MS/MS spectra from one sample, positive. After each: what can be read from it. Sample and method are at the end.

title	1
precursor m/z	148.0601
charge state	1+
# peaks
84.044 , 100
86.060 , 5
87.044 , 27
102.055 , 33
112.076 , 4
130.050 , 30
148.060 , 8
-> [M+H]+, C5H9NO4, C(N)(CCC(=O)O)C(=O)O, glutamic acid [level 2]. Belongs to Organic acids and derivatives > Carboxylic acids and derivatives. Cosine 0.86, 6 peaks. Eluted at 0.3 min.
Assigned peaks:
m/z 84.044 C4H6NO+
m/z 102.055 C4H8NO2+
m/z 130.050 C5H8NO3+
m/z 148.060 C5H10NO4+ precursor

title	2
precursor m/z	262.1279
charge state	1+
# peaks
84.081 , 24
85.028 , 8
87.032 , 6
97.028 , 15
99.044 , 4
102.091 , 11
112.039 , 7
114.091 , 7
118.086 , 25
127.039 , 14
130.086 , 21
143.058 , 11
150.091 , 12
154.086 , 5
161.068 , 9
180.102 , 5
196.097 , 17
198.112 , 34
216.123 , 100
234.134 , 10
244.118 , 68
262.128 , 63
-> The ion is C11H20NO6+. Likely class: Carboxylic acids and derivatives. (p = 1.00). Eluted at 0.4 min.
Assigned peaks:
m/z 84.081 C5H10N+
m/z 85.028 C4H5O2+
m/z 97.028 C5H5O2+
m/z 99.044 C5H7O2+
m/z 102.091 C5H12NO+
m/z 112.039 C5H6NO2+
m/z 114.091 C6H12NO+
m/z 118.086 C5H12NO2+
m/z 127.039 C6H7O3+
m/z 130.086 C6H12NO2+
m/z 150.091 C9H12NO+
m/z 154.086 C8H12NO2+
m/z 180.102 C10H14NO2+
m/z 196.097 C10H14NO3+
m/z 198.112 C10H16NO3+
m/z 216.123 C10H18NO4+
m/z 234.134 C10H20NO5+
m/z 244.118 C11H18NO5+
m/z 262.128 C11H20NO6+ precursor

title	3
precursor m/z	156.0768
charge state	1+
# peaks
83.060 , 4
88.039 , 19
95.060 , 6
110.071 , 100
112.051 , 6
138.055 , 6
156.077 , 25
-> C6H10N3O2+; most likely C6H9N3O2 as [M+H]+. No structure assigned. Likely class: Carboxylic acids and derivatives. (p = 0.98). Eluted at 0.4 min.
Chance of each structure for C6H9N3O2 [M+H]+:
3-(1-Pyrazolyl)-alanine, NC(Cn1cccn1)C(=O)O: 0.24
histidine, NC(Cc1c[nH]cn1)C(=O)O: 0.08
something else: 0.68
Assigned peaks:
m/z 83.060 C4H7N2+
m/z 88.039 C3H6NO2+
m/z 95.060 C5H7N2+
m/z 110.071 C5H8N3+
m/z 112.051 C4H6N3O+
m/z 156.077 C6H10N3O2+ precursor

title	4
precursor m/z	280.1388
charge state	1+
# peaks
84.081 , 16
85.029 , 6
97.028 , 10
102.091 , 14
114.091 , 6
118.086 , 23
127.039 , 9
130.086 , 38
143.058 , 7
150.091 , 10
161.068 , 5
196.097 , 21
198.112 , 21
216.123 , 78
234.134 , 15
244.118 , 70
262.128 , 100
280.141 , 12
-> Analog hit: a known compound | CC(C)CC(NC(C=O)C(O)C(O)C(O)CO)C(=O)O | [M+H]+ | delta -14.0157 | -CH2. 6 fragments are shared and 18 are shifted. Likely C11H21NO7, observed as [M+H]+. Suggests one CH2 fewer (demethylated form or lower homolog). The link is tentative. Eluted at 0.4 min.
Assigned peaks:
m/z 85.029 C4H5O2+
m/z 97.028 C5H5O2+
m/z 114.091 C6H12NO+
m/z 118.086 C5H12NO2+
m/z 127.039 C6H7O3+
m/z 150.091 C9H12NO+
m/z 196.097 C10H14NO3+
m/z 198.112 C10H16NO3+
m/z 216.123 C10H18NO4+
m/z 234.134 C10H20NO5+
m/z 244.118 C11H18NO5+
m/z 262.128 C11H20NO6+
m/z 280.141 C11H22NO7+ precursor

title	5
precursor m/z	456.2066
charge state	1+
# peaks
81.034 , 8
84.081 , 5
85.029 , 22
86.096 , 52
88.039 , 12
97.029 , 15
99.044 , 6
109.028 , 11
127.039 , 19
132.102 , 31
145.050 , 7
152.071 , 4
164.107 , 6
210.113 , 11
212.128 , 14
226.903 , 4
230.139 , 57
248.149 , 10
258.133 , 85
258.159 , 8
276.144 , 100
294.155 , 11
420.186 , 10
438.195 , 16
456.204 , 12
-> C18H34NO12+; most likely C18H33NO12 as [M+H]+. No structure assigned. (p = 0.95). Eluted at 0.5 min.
Chance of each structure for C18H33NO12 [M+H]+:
CC(C)CC(NCC1(O)OCC(O)C(OC2OC(CO)C(O)C(O)C2O)C1O)C(=O)O: 0.23
CC(C)CC(NCC1(O)OC(CO)C(OC2OC(CO)C(O)C(O)C2O)C1O)C(=O)O: 0.13
something else: 0.64
Assigned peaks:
m/z 81.034 C5H5O+
m/z 84.081 C5H10N+
m/z 85.029 C4H5O2+
m/z 86.096 C5H12N+
m/z 88.039 C3H6NO2+
m/z 97.029 C5H5O2+
m/z 99.044 C5H7O2+
m/z 109.028 C6H5O2+
m/z 127.039 C6H7O3+
m/z 132.102 C6H14NO2+
m/z 145.050 C6H9O4+
m/z 152.071 C8H10NO2+
m/z 164.107 C10H14NO+
m/z 210.113 C11H16NO3+
m/z 212.128 C11H18NO3+
m/z 230.139 C11H20NO4+
m/z 248.149 C11H22NO5+
m/z 258.133 C12H20NO5+
m/z 276.144 C12H22NO6+
m/z 294.155 C12H24NO7+
m/z 420.186 C18H30NO10+
m/z 438.195 C18H32NO11+
m/z 456.204 C18H34NO12+ precursor

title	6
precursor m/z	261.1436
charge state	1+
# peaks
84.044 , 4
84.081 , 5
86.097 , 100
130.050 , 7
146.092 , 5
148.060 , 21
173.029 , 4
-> Level 3: C11H20N2O5 | [M+H]+ | Leu-Glu or isomer | CC(C)CC(N)C(=O)NC(CCC(=O)O)C(=O)O Alternative with the same formula: Isoleucylglutamate (CCC(C)C(N)C(=O)NC(CCC(=O)O)C(=O)O). Eluted at 0.5 min.
Assigned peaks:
m/z 84.044 C4H6NO+
m/z 84.081 C5H10N+
m/z 86.097 C5H12N+
m/z 130.050 C5H8NO3+
m/z 148.060 C5H10NO4+

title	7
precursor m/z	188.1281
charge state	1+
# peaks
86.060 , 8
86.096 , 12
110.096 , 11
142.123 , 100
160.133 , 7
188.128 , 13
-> The ion is C9H18NO3+. Likely class: Carboxylic acids and derivatives. (p = 0.99). Eluted at 0.5 min.
Chance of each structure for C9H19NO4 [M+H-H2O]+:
CC(C)CC(NC(C)C(O)O)C(=O)O: 0.15
CCC(C)C(NC(C)C(O)O)C(=O)O: 0.03
something else: 0.82
Assigned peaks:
m/z 86.060 C4H8NO+
m/z 86.096 C5H12N+
m/z 110.096 C7H12N+
m/z 142.123 C8H16NO+
m/z 160.133 C8H18NO2+
m/z 188.128 C9H18NO3+ precursor

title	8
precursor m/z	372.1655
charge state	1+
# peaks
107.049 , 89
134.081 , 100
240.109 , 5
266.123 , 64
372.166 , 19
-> Best ion formula, uncertain: C17H26NO8+. Another ion of the same compound would help confirm this. (p = 0.71). Eluted at 0.5 min.
Assigned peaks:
m/z 107.049 C7H7O+
m/z 134.081 C5H12NO3+
m/z 266.123 C10H20NO7+
m/z 372.166 C17H26NO8+ precursor

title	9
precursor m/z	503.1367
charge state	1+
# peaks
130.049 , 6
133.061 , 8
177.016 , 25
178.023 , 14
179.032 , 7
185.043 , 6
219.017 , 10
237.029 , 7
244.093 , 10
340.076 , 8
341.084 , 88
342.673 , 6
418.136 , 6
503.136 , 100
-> C19H28NaO14+; most likely C19H28O14 as [M+Na]+. No structure assigned. Likely class: Organooxygen compounds. (p = 0.95). Eluted at 0.5 min.
Chance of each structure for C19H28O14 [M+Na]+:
COc1cc(O)cc(OC2OC(CO)C(O)C(O)C2O)c1OC1OC(CO)C(O)C(O)C1O (in silico): 0.11
COc1c(OC2OC(CO)C(O)C(O)C2O)ccc(OC2OC(CO)C(O)C(O)C2O)c1O (in silico): 0.04
COc1cc(OC2OC(CO)C(O)C(O)C2O)cc(O)c1OC1OC(CO)C(O)C(O)C1O (in silico): 0.04
something else: 0.81
Assigned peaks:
m/z 177.016 C7H6NaO4+
m/z 178.023 C7H7NaO4+•
m/z 179.032 C7H8NaO4+
m/z 185.043 C6H10NaO5+
m/z 244.093 C11H16O6+•
m/z 341.084 C13H18NaO9+
m/z 503.136 C19H28NaO14+ precursor

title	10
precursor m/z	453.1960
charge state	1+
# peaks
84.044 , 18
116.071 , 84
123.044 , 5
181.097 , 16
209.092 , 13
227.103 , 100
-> The ion is C20H29N4O8+. (p = 0.93). Eluted at 0.5 min.
Assigned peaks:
m/z 84.044 C4H6NO+
m/z 116.071 C5H10NO2+
m/z 123.044 C7H7O2+
m/z 181.097 C9H13N2O2+
m/z 209.092 C10H13N2O3+
m/z 227.103 C10H15N2O4+

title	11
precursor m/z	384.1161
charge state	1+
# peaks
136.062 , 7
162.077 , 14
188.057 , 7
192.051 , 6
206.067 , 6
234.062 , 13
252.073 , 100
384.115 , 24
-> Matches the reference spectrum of S-N6-succinyladenosine. Formula C14H17N5O8, ion [M+H]+, structure c1nc(NC(CC(=O)O)C(=O)O)c2ncn(C3OC(CO)C(O)C3O)c2n1. Class: Purine nucleosides. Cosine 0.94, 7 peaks. Eluted at 0.6 min.
Assigned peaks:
m/z 136.062 C5H6N5+ protonated adenine
m/z 162.077 C7H8N5+
m/z 188.057 C8H6N5O+
m/z 206.067 C8H8N5O2+
m/z 234.062 C9H8N5O3+
m/z 252.073 C9H10N5O4+ from *n1cnc2c(NC(CC(=O)O)C(=O)O)ncnc21
m/z 384.115 C14H18N5O8+ precursor

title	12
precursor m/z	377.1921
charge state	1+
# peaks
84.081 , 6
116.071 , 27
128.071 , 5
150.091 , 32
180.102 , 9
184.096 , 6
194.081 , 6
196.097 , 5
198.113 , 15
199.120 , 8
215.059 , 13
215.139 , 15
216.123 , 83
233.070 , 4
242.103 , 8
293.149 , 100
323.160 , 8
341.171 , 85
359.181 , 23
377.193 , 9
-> C16H29N2O8+; most likely C16H28N2O8 as [M+H]+. No structure assigned. Likely class: Carboxylic acids and derivatives. (p = 0.89). Eluted at 0.6 min.
Chance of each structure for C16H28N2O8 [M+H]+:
CC(C)C(NCC(=O)C(O)C(O)C(O)CO)C(=O)N1CCCC1C(=O)O (in silico): 0.09
CC(C)C(NCC1(O)OC(CO)C(O)C1O)C(=O)N1CCCC1C(=O)O (in silico): 0.05
something else: 0.86
Assigned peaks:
m/z 84.081 C5H10N+
m/z 116.071 C5H10NO2+
m/z 128.071 C6H10NO2+
m/z 150.091 C9H12NO+
m/z 180.102 C10H14NO2+
m/z 184.096 C9H14NO3+
m/z 194.081 C10H12NO3+
m/z 196.097 C10H14NO3+
m/z 198.113 C10H16NO3+
m/z 215.139 C10H19N2O3+
m/z 216.123 C10H18NO4+
m/z 242.103 C11H16NO5+
m/z 293.149 C15H21N2O4+
m/z 323.160 C16H23N2O5+
m/z 341.171 C16H25N2O6+
m/z 359.181 C16H27N2O7+
m/z 377.193 C16H29N2O8+ precursor

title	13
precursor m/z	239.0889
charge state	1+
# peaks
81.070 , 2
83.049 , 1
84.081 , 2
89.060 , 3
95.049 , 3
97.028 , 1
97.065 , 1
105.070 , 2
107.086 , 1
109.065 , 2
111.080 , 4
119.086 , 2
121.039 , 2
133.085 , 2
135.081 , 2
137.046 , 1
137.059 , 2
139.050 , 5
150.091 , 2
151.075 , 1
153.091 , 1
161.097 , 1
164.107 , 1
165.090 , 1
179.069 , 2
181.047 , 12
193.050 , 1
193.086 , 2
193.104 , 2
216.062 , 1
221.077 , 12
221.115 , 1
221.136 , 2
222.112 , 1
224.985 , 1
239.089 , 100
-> C8H11N6O3+ fits the precursor and fragments; [M+H]+ of C8H10N6O3. Structure not assigned. Eluted at 0.6 min.
Assigned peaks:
m/z 84.081 C5H10N+
m/z 89.060 C4H9O2+
m/z 121.039 C6H5N2O+
m/z 137.046 C5H5N4O+
m/z 139.050 C6H7N2O2+
m/z 150.091 C7H10N4+•
m/z 221.077 C8H9N6O2+
m/z 239.089 C8H11N6O3+ precursor

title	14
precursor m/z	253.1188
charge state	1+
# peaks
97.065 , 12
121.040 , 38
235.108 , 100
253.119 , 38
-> C12H17N2O4+; most likely C12H16N2O4 as [M+H]+. No structure assigned. (p = 0.74). Eluted at 0.7 min.
Assigned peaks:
m/z 97.065 C6H9O+
m/z 121.040 C6H5N2O+
m/z 235.108 C12H15N2O3+
m/z 253.119 C12H17N2O4+ precursor

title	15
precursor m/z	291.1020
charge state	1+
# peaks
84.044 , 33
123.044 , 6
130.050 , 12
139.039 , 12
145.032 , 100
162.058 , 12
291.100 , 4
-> [M+H]+ of C11H18N2O5S. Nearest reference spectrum Glutamyl-S-allylcysteine, C=CCSCC(NC(=O)CCC(N)C(=O)O)C(=O)O; the fit is partial, so an isomer is as likely. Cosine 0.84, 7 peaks. Eluted at 0.7 min.
Assigned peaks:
m/z 84.044 C4H6NO+
m/z 130.050 C5H8NO3+
m/z 145.032 C6H9O2S+
m/z 162.058 C6H12NO2S+
m/z 291.100 C11H19N2O5S+ precursor

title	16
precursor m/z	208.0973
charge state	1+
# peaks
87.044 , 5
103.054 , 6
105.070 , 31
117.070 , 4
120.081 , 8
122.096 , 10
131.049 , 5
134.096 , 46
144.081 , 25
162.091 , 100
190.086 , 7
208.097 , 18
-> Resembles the [M+H]+ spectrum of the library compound (CC(O)CNC(Cc1ccccc1)C(=O)O, m/z 224.1281); the precursor differs by -CH4. 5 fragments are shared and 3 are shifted. So [M+H]+ of C11H13NO3. The scaffold is a hypothesis. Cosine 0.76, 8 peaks. Eluted at 0.7 min.
Assigned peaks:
m/z 103.054 C8H7+
m/z 105.070 C8H9+
m/z 120.081 C8H10N+
m/z 131.049 C9H7O+
m/z 144.081 C10H10N+
m/z 162.091 C10H12NO+
m/z 190.086 C11H12NO2+
m/z 208.097 C11H14NO3+ precursor

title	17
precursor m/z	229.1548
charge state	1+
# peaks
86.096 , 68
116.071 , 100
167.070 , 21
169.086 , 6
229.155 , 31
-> C11H21N2O3+; most likely C11H20N2O3 as [M+H]+. No structure assigned. Likely class: Carboxylic acids and derivatives. (p = 0.93). Eluted at 0.7 min.
Chance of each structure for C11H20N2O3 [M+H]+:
Leucylproline, CC(C)CC(N)C(=O)N1CCCC1C(=O)O: 0.09
H-Ile-Pro-OH, CCC(C)C(N)C(=O)N1CCCC1C(=O)O: 0.03
something else: 0.88
Assigned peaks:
m/z 86.096 C5H12N+
m/z 116.071 C5H10NO2+
m/z 169.086 C9H13O3+
m/z 229.155 C11H21N2O3+ precursor

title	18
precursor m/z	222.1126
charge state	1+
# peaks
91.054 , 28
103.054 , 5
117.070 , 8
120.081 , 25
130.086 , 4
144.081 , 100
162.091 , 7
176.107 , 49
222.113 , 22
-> The ion is C12H16NO3+. Likely class: Carboxylic acids and derivatives. (p = 1.00). Eluted at 0.7 min.
Chance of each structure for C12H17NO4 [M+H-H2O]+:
CC(NC(Cc1ccccc1)C(=O)O)C(O)O: 0.18
something else: 0.82
Assigned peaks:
m/z 91.054 C7H7+
m/z 103.054 C8H7+
m/z 117.070 C9H9+
m/z 120.081 C8H10N+
m/z 130.086 C6H12NO2+
m/z 144.081 C10H10N+
m/z 162.091 C10H12NO+
m/z 176.107 C11H14NO+
m/z 222.113 C12H16NO3+ precursor

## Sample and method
Species named by the depositors: Homo sapiens
Mass spectrometer: Q Exactive
Extract: ethanol
Material: surface swab
Setting: house
Data set: Homechem LCMS data
Keywords: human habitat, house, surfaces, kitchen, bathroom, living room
